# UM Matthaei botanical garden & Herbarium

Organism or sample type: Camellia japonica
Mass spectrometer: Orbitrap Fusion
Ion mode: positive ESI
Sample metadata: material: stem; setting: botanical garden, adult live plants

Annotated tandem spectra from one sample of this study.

Scan(id="F1", precursor=826.4579, precursor_charge="1+", rt_s=423, peak_mz=[483.3447, 465.3355, 423.3246, 405.3142, 311.2376, 297.2223, 215.1804, 203.1434, 189.1636, 141.0185, 133.0495, 109.1017, 97.0288, 95.0858], rel_int=[18, 47, 46, 100, 4, 4, 5, 9, 5, 13, 4, 5, 6, 17], assignment=["", "C31H45O3+", "C29H43O2+", "C29H41O+", "C22H31O+", "C21H29O+", "C16H23+", "C14H19O+", "C14H21+", "C6H5O4+", "C5H9O4+", "C8H13+", "C5H5O2+", "C7H11+"])
Assignment: Likely formula C42H64O15 ([M+NH4]+, ion C42H68NO15+).

Scan(id="F2", precursor=423.3254, precursor_charge="1+", rt_s=423, peak_mz=[423.3248, 405.3139, 311.2368, 243.1742, 217.1574, 203.1785, 203.1430, 201.1635, 189.1638, 147.1164, 135.1169, 109.1013, 107.0855, 95.0857], rel_int=[73, 100, 10, 6, 7, 8, 11, 13, 17, 5, 6, 17, 6, 31], assignment=["C29H43O2+ (precursor)", "C29H41O+ (loss of H2O)", "C22H31O+", "C17H23O+", "", "", "C14H19O+", "C15H21+", "C14H21+", "C11H15+", "C10H15+", "C8H13+", "C8H11+", "C7H11+"])
Assignment: Composition C29H43O2+; not identified further.

Scan(id="F3", precursor=405.3149, precursor_charge="1+", rt_s=423, peak_mz=[405.3142, 387.3040, 377.3200, 349.2513, 311.2361, 243.1731, 217.1588, 215.1787, 203.1427, 201.1633, 189.1632, 187.1473, 109.1012, 95.0858], rel_int=[100, 5, 4, 4, 15, 4, 5, 6, 16, 5, 4, 4, 6, 63], assignment=["C29H41O+ (precursor)", "C29H39+ (loss of H2O)", "C28H41+ (loss of CO)", "C25H33O+ (loss of C4H8)", "C22H31O+ (loss of C7H10)", "", "C15H21O+", "C16H23+", "C14H19O+", "C15H21+", "C14H21+", "", "C8H13+", "C7H11+"])
Assignment: Composition C29H41O+; not identified further.

Scan(id="F4", precursor=425.3409, precursor_charge="1+", rt_s=424, peak_mz=[425.3406, 407.3296, 217.1582, 205.1585, 203.1789, 203.1425, 191.1792, 191.1432, 189.1632, 175.1479, 135.1169, 133.1009, 109.1010, 95.0858], rel_int=[100, 14, 32, 9, 6, 22, 2, 4, 4, 4, 3, 3, 3, 4], assignment=["C29H45O2+ (precursor)", "C29H43O+ (loss of H2O)", "C15H21O+", "C14H21O+", "C15H23+", "C14H19O+", "C14H23+", "C13H19O+", "C14H21+", "C13H19+", "C10H15+", "C10H13+", "C8H13+", "C7H11+"])
Assignment: Composition C29H45O2+; not identified further.

Scan(id="F5", precursor=423.3253, precursor_charge="1+", rt_s=424, peak_mz=[423.3244, 405.3142, 311.2364, 215.1785, 203.1790, 203.1426, 201.1636, 189.1635, 187.1476, 175.1480, 149.1322, 121.1013, 109.1013, 95.0858], rel_int=[54, 100, 9, 6, 9, 16, 15, 20, 7, 7, 8, 7, 17, 49], assignment=["C29H43O2+ (precursor)", "C29H41O+ (loss of H2O)", "C22H31O+", "", "C15H23+", "C14H19O+", "C15H21+", "C14H21+", "C14H19+", "C13H19+", "C11H17+", "C9H13+", "C8H13+", "C7H11+"])
Assignment: Composition C29H43O2+; not identified further. Possibly an in-source product of F1.

Scan(id="F6", precursor=453.2992, precursor_charge="1+", rt_s=425, peak_mz=[453.2985, 435.2884, 417.2777, 393.2369, 359.2206, 341.2105, 265.1568, 217.1578, 215.1427, 203.1425, 201.1269, 177.0905, 135.0801, 95.0857], rel_int=[100, 45, 14, 8, 13, 13, 7, 15, 7, 37, 16, 26, 8, 80], assignment=["C29H41O4+ (precursor)", "C29H39O3+ (loss of H2O)", "C29H37O2+ (loss of 2 H2O)", "", "C22H31O4+ (loss of C7H10)", "C22H29O3+", "", "", "C15H19O+", "C14H19O+", "C14H17O+", "C11H13O2+", "C9H11O+", "C7H11+"])
Assignment: Composition C29H41O4+; not identified further.

Scan(id="F7", precursor=471.3099, precursor_charge="1+", rt_s=425, peak_mz=[471.3064, 453.2984, 435.2886, 425.3048, 417.2782, 407.2907, 389.2845, 359.2219, 293.1892, 247.1695, 217.1581, 203.1425, 177.0905, 95.0858], rel_int=[39, 100, 48, 17, 13, 16, 11, 11, 12, 12, 14, 23, 32, 37], assignment=["C29H43O5+ (precursor)", "C29H41O4+ (loss of H2O)", "C29H39O3+ (loss of 2 H2O)", "C28H41O3+ (loss of CH2O2)", "C29H37O2+ (loss of 3 H2O)", "", "C28H37O+ (loss of CH6O4)", "C22H31O4+", "C21H25O+", "C16H23O2+", "C15H21O+", "C14H19O+", "C11H13O2+", "C7H11+"])
Assignment: Composition C29H43O5+; not identified further.

Scan(id="F8", precursor=425.3405, precursor_charge="1+", rt_s=426, peak_mz=[425.3418, 407.3305, 390.8207, 217.1951, 217.1582, 205.1960, 205.1585, 203.1791, 203.1431, 191.1802, 191.1449, 187.1482, 161.1330, 95.0856], rel_int=[100, 10, 3, 3, 21, 3, 8, 5, 17, 5, 3, 3, 3, 4], assignment=["C29H45O2+ (precursor)", "C29H43O+ (loss of H2O)", "", "C16H25+", "C15H21O+", "C15H25+", "C14H21O+", "C15H23+", "C14H19O+", "C14H23+", "", "C14H19+", "C12H17+", "C7H11+"])
Assignment: Composition C29H45O2+; not identified further. May be an in-source fragment.

Scan(id="F9", precursor=453.2992, precursor_charge="1+", rt_s=426, peak_mz=[453.2985, 435.2880, 417.2776, 407.2922, 359.2190, 341.2095, 219.1374, 217.1581, 215.1417, 203.1428, 201.1274, 177.0905, 135.0802, 95.0858], rel_int=[100, 53, 17, 11, 12, 15, 9, 17, 9, 33, 15, 22, 9, 80], assignment=["C29H41O4+ (precursor)", "C29H39O3+ (loss of H2O)", "C29H37O2+ (loss of 2 H2O)", "", "", "", "C14H19O2+", "C15H21O+", "", "C14H19O+", "C14H17O+", "C11H13O2+", "C9H11O+", "C7H11+"])
Assignment: Composition C29H41O4+; not identified further.

Scan(id="F10", precursor=409.3462, precursor_charge="1+", rt_s=430, peak_mz=[409.3468, 391.3358, 203.1789, 201.1631, 189.1630, 187.1490, 177.1631, 163.1483, 149.1321, 137.1324, 135.1166, 123.1160, 109.1015, 95.0858], rel_int=[100, 26, 10, 9, 12, 8, 8, 10, 12, 8, 10, 9, 13, 19], assignment=["C29H45O+ (precursor)", "C29H43+ (loss of H2O)", "C15H23+", "C15H21+", "", "C14H19+", "C13H21+", "C12H19+", "C11H17+", "C10H17+", "C10H15+", "C9H15+", "C8H13+", "C7H11+"])
Assignment: Composition C29H45O+; not identified further.

Scan(id="F11", precursor=455.3152, precursor_charge="1+", rt_s=431, peak_mz=[455.3139, 437.3037, 419.2931, 409.3100, 401.2851, 343.2263, 313.2148, 295.2052, 267.1732, 219.1371, 203.1430, 161.0960, 97.1014, 95.0858], rel_int=[77, 100, 22, 10, 8, 9, 7, 14, 13, 14, 16, 9, 7, 52], assignment=["C29H43O4+ (precursor)", "C29H41O3+ (loss of H2O)", "C29H39O2+ (loss of 2 H2O)", "C28H41O2+ (loss of CH2O2)", "C29H37O+ (loss of 3 H2O)", "C22H31O3+", "", "C21H27O+", "", "C14H19O2+", "C14H19O+", "C11H13O+", "C7H13+", "C7H11+"])
Assignment: Composition C29H43O4+; not identified further.

Scan(id="F12", precursor=437.3045, precursor_charge="1+", rt_s=432, peak_mz=[437.3030, 419.2950, 339.2895, 309.2220, 267.1734, 241.1587, 217.1577, 203.1417, 155.0099, 135.1163, 123.1178, 98.9845, 97.1011, 95.0859], rel_int=[100, 28, 55, 10, 27, 9, 9, 10, 15, 10, 9, 12, 9, 56], assignment=["C29H41O3+ (precursor)", "C29H39O2+ (loss of H2O)", "", "C22H29O+", "C19H23O+", "C17H21O+", "", "", "", "C10H15+", "C9H15+", "", "C7H13+", "C7H11+"])
Assignment: Composition C29H41O3+; not identified further.

Scan(id="F13", precursor=455.3152, precursor_charge="1+", rt_s=433, peak_mz=[455.3139, 437.3038, 419.2911, 409.3088, 381.2422, 367.2288, 313.2148, 295.2051, 267.1731, 219.1375, 217.1584, 203.1425, 97.1014, 95.0858], rel_int=[42, 100, 25, 12, 8, 9, 13, 24, 12, 10, 9, 15, 9, 30], assignment=["C29H43O4+ (precursor)", "C29H41O3+ (loss of H2O)", "", "C28H41O2+ (loss of CH2O2)", "C25H33O3+ (loss of C4H10O)", "C24H31O3+ (loss of C5H12O)", "", "C21H27O+", "", "C14H19O2+", "C15H21O+", "C14H19O+", "C7H13+", "C7H11+"])
Assignment: Composition C29H43O4+; not identified further.

Scan(id="F14", precursor=663.1970, precursor_charge="1+", rt_s=435, peak_mz=[647.8194, 163.0598, 159.0287, 145.0495, 141.0181, 127.0389, 97.0287, 91.0394, 85.0289, 61.0291, 56.9204, 55.9880], rel_int=[8, 100, 17, 54, 63, 42, 13, 30, 39, 7, 6, 7], assignment=["", "C6H11O5+", "C6H7O5+", "C6H9O4+", "C6H5O4+", "C6H7O3+", "C5H5O2+", "C3H7O3+", "C4H5O2+", "C2H5O2+", "", ""])
Assignment: Composition C24H39O21+; not identified further. Likely class: Organooxygen compounds.

Scan(id="F15", precursor=409.3460, precursor_charge="1+", rt_s=436, peak_mz=[409.3453, 391.3353, 203.1426, 201.1635, 191.1786, 189.1631, 187.1466, 163.1467, 149.1325, 137.1318, 135.1171, 123.1167, 109.1014, 81.0706], rel_int=[100, 11, 15, 9, 11, 8, 8, 8, 9, 9, 5, 6, 10, 6], assignment=["C29H45O+ (precursor)", "C29H43+ (loss of H2O)", "C14H19O+", "C15H21+", "", "C14H21+", "", "", "C11H17+", "C10H17+", "C10H15+", "C9H15+", "C8H13+", "C6H9+"])
Assignment: Composition C29H45O+; not identified further.

Scan(id="F16", precursor=575.5016, precursor_charge="1+", rt_s=438, peak_mz=[575.5004, 239.2375, 123.1172, 121.1016, 109.1014, 97.1017, 95.0858, 85.1018, 83.0862, 81.0701, 71.0863, 69.0705, 67.0550, 57.0708], rel_int=[100, 10, 12, 13, 24, 11, 34, 13, 16, 31, 16, 9, 19, 22], assignment=["C37H67O4+ (precursor)", "C16H31O+", "C9H15+", "C9H13+", "C8H13+", "C7H13+", "C7H11+", "C6H13+", "C6H11+", "C6H9+", "C5H11+", "C5H9+", "C5H7+", "C4H9+"])
Assignment: Precursor ion composition C37H67O4+; no structure assigned.

Scan(id="F17", precursor=575.5018, precursor_charge="1+", rt_s=439, peak_mz=[575.5004, 263.2377, 123.1172, 121.1016, 109.1016, 97.1017, 95.0858, 85.1017, 83.0862, 81.0701, 71.0862, 69.0706, 67.0550, 57.0705], rel_int=[100, 8, 17, 11, 18, 14, 44, 13, 19, 35, 20, 21, 15, 26], assignment=["C37H67O4+ (precursor)", "C18H31O+", "C9H15+", "C9H13+", "C8H13+", "C7H13+", "C7H11+", "C6H13+", "C6H11+", "C6H9+", "C5H11+", "C5H9+", "C5H7+", "C4H9+"])
Assignment: Level 4: C37H67O4+.

Scan(id="F18", precursor=551.5028, precursor_charge="1+", rt_s=439, peak_mz=[551.5011, 239.2365, 137.1316, 123.1169, 109.1014, 97.1014, 95.0858, 85.1014, 83.0861, 81.0702, 71.0860, 69.0704, 67.0547, 57.0706], rel_int=[100, 16, 8, 12, 33, 13, 40, 35, 22, 25, 43, 10, 12, 50], assignment=["C35H67O4+ (precursor)", "C16H31O+", "", "C9H15+", "C8H13+", "C7H13+", "C7H11+", "C6H13+", "C6H11+", "C6H9+", "C5H11+", "C5H9+", "C5H7+", "C4H9+"])
Assignment: Composition C35H67O4+; not identified further.

Scan(id="F19", precursor=471.3104, precursor_charge="1+", rt_s=439, peak_mz=[471.3076, 453.2987, 435.2887, 425.3043, 417.2782, 407.2928, 391.3008, 389.2840, 343.2264, 231.1373, 217.1224, 205.1588, 203.1429, 95.0859], rel_int=[17, 100, 26, 3, 8, 4, 2, 3, 3, 4, 2, 3, 5, 7], assignment=["C29H43O5+ (precursor)", "C29H41O4+ (loss of H2O)", "C29H39O3+ (loss of 2 H2O)", "", "C29H37O2+ (loss of 3 H2O)", "C28H39O2+ (loss of CH2O2 + H2O)", "", "", "", "", "", "", "C14H19O+", "C7H11+"])
Assignment: Composition C29H43O5+; not identified further.

Scan(id="F20", precursor=575.5018, precursor_charge="1+", rt_s=440, peak_mz=[575.5003, 175.1494, 123.1173, 121.1015, 109.1016, 95.0856, 85.1016, 83.0862, 81.0702, 79.0549, 71.0863, 69.0707, 67.0549, 57.0705], rel_int=[100, 9, 12, 8, 20, 37, 12, 22, 44, 9, 19, 16, 26, 30], assignment=["C37H67O4+ (precursor)", "", "C9H15+", "C9H13+", "C8H13+", "C7H11+", "C6H13+", "C6H11+", "C6H9+", "C6H7+", "C5H11+", "C5H9+", "C5H7+", "C4H9+"])
Assignment: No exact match. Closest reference: DG 34:1 ([M+H-H2O]+ 577.5190), shifted by -2.0157 (-H2). That gives C37H67O4+. The formula is firmer than the structure.

Scan(id="F21", precursor=575.5020, precursor_charge="1+", rt_s=441, peak_mz=[575.5006, 137.1326, 123.1167, 121.1009, 109.1013, 97.1013, 95.0858, 85.1016, 83.0858, 81.0704, 71.0860, 69.0705, 67.0548, 57.0706], rel_int=[100, 9, 18, 11, 24, 16, 56, 16, 26, 43, 26, 20, 18, 28], assignment=["C37H67O4+ (precursor)", "C10H17+", "C9H15+", "C9H13+", "C8H13+", "C7H13+", "C7H11+", "C6H13+", "C6H11+", "C6H9+", "C5H11+", "C5H9+", "C5H7+", "C4H9+"])
Assignment: Likely formula C37H68O5 ([M+H-H2O]+, ion C37H67O4+). Likely class: Glycerolipids.

Scan(id="F22", precursor=551.5030, precursor_charge="1+", rt_s=441, peak_mz=[551.5018, 239.2366, 137.1318, 123.1164, 109.1012, 97.1015, 95.0857, 85.1016, 83.0860, 81.0704, 71.0861, 69.0704, 67.0549, 57.0706], rel_int=[100, 13, 6, 7, 15, 10, 26, 25, 18, 17, 38, 9, 6, 45], assignment=["C35H67O4+ (precursor)", "C16H31O+", "C10H17+", "C9H15+", "C8H13+", "C7H13+", "C7H11+", "C6H13+", "C6H11+", "C6H9+", "C5H11+", "C5H9+", "C5H7+", "C4H9+"])
Assignment: Composition C35H67O4+; not identified further.

Scan(id="F23", precursor=575.5019, precursor_charge="1+", rt_s=442, peak_mz=[575.5010, 135.1164, 123.1168, 121.1014, 109.1011, 97.1016, 95.0858, 85.1017, 83.0857, 81.0703, 71.0860, 69.0705, 67.0547, 57.0705], rel_int=[100, 8, 13, 10, 27, 16, 42, 16, 22, 33, 23, 16, 23, 23], assignment=["C37H67O4+ (precursor)", "C10H15+", "C9H15+", "C9H13+", "C8H13+", "C7H13+", "C7H11+", "C6H13+", "C6H11+", "C6H9+", "C5H11+", "C5H9+", "C5H7+", "C4H9+"])
Assignment: Likely formula C37H68O5 ([M+H-H2O]+, ion C37H67O4+). Likely class: Glycerolipids.

Scan(id="F24", precursor=571.4716, precursor_charge="1+", rt_s=443, peak_mz=[571.4706, 121.1012, 111.1169, 107.0856, 97.1014, 95.0858, 93.0701, 83.0859, 81.0703, 79.0547, 69.0704, 67.0548, 57.0705, 55.0550], rel_int=[100, 30, 18, 17, 45, 25, 29, 41, 25, 18, 36, 18, 16, 16], assignment=["C37H63O4+ (precursor)", "C9H13+", "C8H15+", "C8H11+", "C7H13+", "C7H11+", "C7H9+", "C6H11+", "C6H9+", "C6H7+", "C5H9+", "C5H7+", "C4H9+", "C4H7+"])
Assignment: Composition C37H63O4+; not identified further.

Scan(id="F25", precursor=571.4717, precursor_charge="1+", rt_s=444, peak_mz=[571.4706, 135.1167, 121.1011, 111.1168, 107.0856, 97.1014, 95.0857, 93.0702, 83.0859, 81.0703, 69.0704, 67.0548, 57.0706, 55.0549], rel_int=[100, 18, 25, 15, 18, 39, 22, 24, 43, 27, 33, 17, 17, 17], assignment=["C37H63O4+ (precursor)", "C10H15+", "C9H13+", "C8H15+", "C8H11+", "C7H13+", "C7H11+", "C7H9+", "C6H11+", "C6H9+", "C5H9+", "C5H7+", "C4H9+", "C4H7+"])
Assignment: Composition C37H63O4+; not identified further. Likely class: Glycerolipids.

Scan(id="F26", precursor=575.5019, precursor_charge="1+", rt_s=445, peak_mz=[575.5011, 263.2365, 123.1169, 109.1014, 97.1014, 95.0858, 85.1015, 83.0858, 81.0702, 71.0862, 69.0705, 67.0548, 57.0706, 55.0549], rel_int=[100, 10, 16, 26, 18, 47, 16, 24, 41, 20, 19, 29, 25, 11], assignment=["C37H67O4+ (precursor)", "C18H31O+", "C9H15+", "C8H13+", "C7H13+", "C7H11+", "C6H13+", "C6H11+", "C6H9+", "C5H11+", "C5H9+", "C5H7+", "C4H9+", "C4H7+"])
Assignment: Likely formula C37H68O5 ([M+H-H2O]+, ion C37H67O4+). Likely class: Glycerolipids.

Scan(id="F27", precursor=551.5029, precursor_charge="1+", rt_s=445, peak_mz=[551.5006, 239.2365, 123.1169, 111.1170, 109.1013, 97.1016, 95.0857, 85.1015, 83.0861, 81.0704, 71.0861, 69.0704, 67.0548, 57.0706], rel_int=[100, 17, 10, 6, 24, 15, 29, 30, 26, 20, 48, 12, 9, 47], assignment=["C35H67O4+ (precursor)", "C16H31O+", "C9H15+", "C8H15+", "C8H13+", "C7H13+", "C7H11+", "C6H13+", "C6H11+", "C6H9+", "C5H11+", "C5H9+", "C5H7+", "C4H9+"])
Assignment: Composition C35H67O4+; not identified further.

Scan(id="F28", precursor=575.5021, precursor_charge="1+", rt_s=446, peak_mz=[575.4998, 137.1322, 123.1166, 121.1009, 109.1014, 97.1014, 95.0859, 85.1017, 83.0858, 81.0704, 71.0862, 69.0704, 67.0549, 57.0706], rel_int=[100, 11, 17, 9, 19, 17, 41, 13, 26, 37, 20, 16, 25, 23], assignment=["C37H67O4+ (precursor)", "C10H17+", "C9H15+", "C9H13+", "C8H13+", "C7H13+", "C7H11+", "C6H13+", "C6H11+", "C6H9+", "C5H11+", "C5H9+", "C5H7+", "C4H9+"])
Assignment: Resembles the [M+H-H2O]+ spectrum of DG 34:1 (m/z 577.5190); the precursor differs by -H2. Ion formula C37H67O4+. The scaffold is a hypothesis.

Scan(id="F29", precursor=575.5020, precursor_charge="1+", rt_s=447, peak_mz=[575.5009, 123.1167, 121.1010, 109.1014, 97.1015, 95.0858, 93.0700, 85.1016, 83.0859, 81.0703, 71.0861, 69.0704, 67.0547, 57.0706], rel_int=[100, 13, 8, 25, 14, 42, 9, 18, 22, 32, 23, 16, 24, 25], assignment=["C37H67O4+ (precursor)", "C9H15+", "C9H13+", "C8H13+", "C7H13+", "C7H11+", "C7H9+", "C6H13+", "C6H11+", "C6H9+", "C5H11+", "C5H9+", "C5H7+", "C4H9+"])
Assignment: Likely formula C37H68O5 ([M+H-H2O]+, ion C37H67O4+).

Scan(id="F30", precursor=551.5029, precursor_charge="1+", rt_s=448, peak_mz=[551.5020, 239.2357, 137.1320, 123.1169, 109.1015, 97.1014, 95.0857, 85.1014, 83.0858, 81.0702, 71.0861, 69.0705, 67.0549, 57.0706], rel_int=[100, 25, 5, 11, 22, 20, 41, 29, 21, 20, 44, 15, 10, 55], assignment=["C35H67O4+ (precursor)", "", "C10H17+", "C9H15+", "C8H13+", "C7H13+", "C7H11+", "C6H13+", "C6H11+", "C6H9+", "C5H11+", "C5H9+", "C5H7+", "C4H9+"])
Assignment: Composition C35H67O4+; not identified further.

Scan(id="F31", precursor=575.5019, precursor_charge="1+", rt_s=448, peak_mz=[575.5009, 239.2368, 123.1170, 121.1013, 109.1013, 97.1014, 95.0857, 85.1017, 83.0859, 81.0703, 71.0861, 69.0704, 67.0548, 57.0705], rel_int=[100, 9, 19, 9, 26, 14, 37, 11, 23, 36, 21, 19, 24, 27], assignment=["C37H67O4+ (precursor)", "C16H31O+", "C9H15+", "C9H13+", "C8H13+", "C7H13+", "C7H11+", "C6H13+", "C6H11+", "C6H9+", "C5H11+", "C5H9+", "C5H7+", "C4H9+"])
Assignment: Likely formula C37H68O5 ([M+H-H2O]+, ion C37H67O4+).

Scan(id="F32", precursor=440.4093, precursor_charge="1+", rt_s=451, peak_mz=[440.4091, 340.3206, 300.2894, 283.2630, 168.1857, 123.1168, 102.0918, 85.0652, 67.9274, 62.0607, 60.0454, 57.0706, 55.0291, 52.9681], rel_int=[100, 59, 15, 16, 1, 3, 3, 2, 1, 6, 1, 1, 1, 1], assignment=["C27H54NO3+ (precursor)", "C21H42NO2+", "C18H38NO2+", "C18H35O2+", "", "C9H15+", "C5H12NO+", "", "", "C2H8NO+", "", "", "", ""])
Assignment: Likely formula C27H53NO3 ([M+H]+, ion C27H54NO3+). Likely class: Fatty Acyls.
Chance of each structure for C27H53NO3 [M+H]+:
- CCCCCCCCCCCCCCCC(=O)OCCN1C(C)(C)CC(O)CC1(C)C (in silico) (20%)
- something else (80%)

Scan(id="F33", precursor=571.4717, precursor_charge="1+", rt_s=451, peak_mz=[571.4709, 135.1167, 121.1012, 111.1169, 97.1014, 95.0858, 93.0702, 83.0859, 81.0704, 79.0547, 69.0705, 67.0547, 57.0706, 55.0549], rel_int=[100, 16, 30, 16, 36, 24, 25, 43, 24, 17, 32, 17, 16, 19], assignment=["C37H63O4+ (precursor)", "C10H15+", "C9H13+", "C8H15+", "C7H13+", "C7H11+", "C7H9+", "C6H11+", "C6H9+", "C6H7+", "C5H9+", "C5H7+", "C4H9+", "C4H7+"])
Assignment: Composition C37H63O4+; not identified further.
